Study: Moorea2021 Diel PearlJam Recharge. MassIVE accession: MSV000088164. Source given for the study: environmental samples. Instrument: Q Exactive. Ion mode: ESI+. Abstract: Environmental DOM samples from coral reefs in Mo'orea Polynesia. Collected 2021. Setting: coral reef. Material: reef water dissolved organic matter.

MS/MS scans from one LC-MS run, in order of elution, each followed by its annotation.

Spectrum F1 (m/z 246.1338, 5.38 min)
229.1073 : 152 [C11H17O5+ loss of NH3] / 193.1224 : 56 / 187.0966 : 46 [C9H15O4+ loss of C2H5NO] / 169.0861 : 1000 [C9H13O3+ loss of C2H7NO2] / 141.0911 : 49 [C8H13O2+] / 123.0805 : 140 [C8H11O+] / 111.0441 : 58 [C6H7O2+] / 109.0649 : 785 [C7H9O+]
81.0701 : 97 [C6H9+]
What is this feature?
C11H20NO5+; most likely C11H16O5 as [M+NH4]+. No structure assigned. Confidence 0.99.

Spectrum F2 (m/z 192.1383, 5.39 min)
192.1384 : 886 [C12H18NO+ precursor] / 174.0914 : 159 / 146.0965 : 124 [C10H12N+ loss of C2H6O] / 119.0492 : 1000 [C8H7O+ (piece *C(=O)c1cccc(C)c1)] / 100.0758 : 58 [C5H10NO+ (piece *C(=O)N(CC)CC)]
Which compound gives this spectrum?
Best structure, with high confidence: DEET, CCN(CC)C(=O)c1cccc(C)c1 (C12H17NO, [M+H]+). Class: Benzene and substituted derivatives. Confidence 0.92.
Chance of each structure for C12H17NO [M+H]+: DEET, CCN(CC)C(=O)c1cccc(C)c1, p=92% | something else, p=8%

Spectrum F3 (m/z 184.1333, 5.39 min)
184.1333 : 776 [C10H18NO2+ precursor] / 166.0956 : 162 / 166.0653 : 158 / 156.1384 : 1000 [C9H18NO+ loss of CO] / 124.0838 : 223 / 121.1013 : 124 [C9H13+ loss of CH5NO2] / 114.9661 : 125 / 113.9639 : 161
98.0962 : 96 [C6H12N+ loss of C4H6O2] / 86.0603 : 152 [C4H8NO+ loss of C6H10O]
What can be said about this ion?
Ion formula C10H18NO2+; adduct and structure open. Confidence 0.97.

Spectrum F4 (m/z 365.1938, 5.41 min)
365.1948 : 1000 [C18H30NaO6+ precursor] / 347.1845 : 109 / 347.1480 : 40 / 347.1109 : 26 / 329.1732 : 34 / 307.1515 : 127 [C15H24NaO5+ loss of C3H6O] / 301.1447 : 27 / 289.1420 : 33 [C15H22NaO4+ loss of C3H8O2]
287.1631 : 19 / 255.1372 : 25
What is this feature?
C18H30NaO6+; most likely C18H30O6 as [M+Na]+. No structure assigned. Confidence 0.98.

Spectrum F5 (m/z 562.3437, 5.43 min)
545.3167 : 153 [C24H49O13+ loss of NH3] / 187.1330 : 119 [C10H19O3+] / 177.1124 : 181 [C8H17O4+] / 143.1068 : 230 [C8H15O2+] / 133.0860 : 733 [C6H13O3+] / 103.0391 : 839 [C4H7O3+] / 99.0805 : 391 [C6H11O+] / 89.0599 : 1000 [C4H9O2+]
87.0442 : 300 [C4H7O2+] / 81.0701 : 166 [C6H9+]
Identity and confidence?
C24H52NO13+; most likely C24H48O13 as [M+NH4]+. No structure assigned. Confidence 1.00.
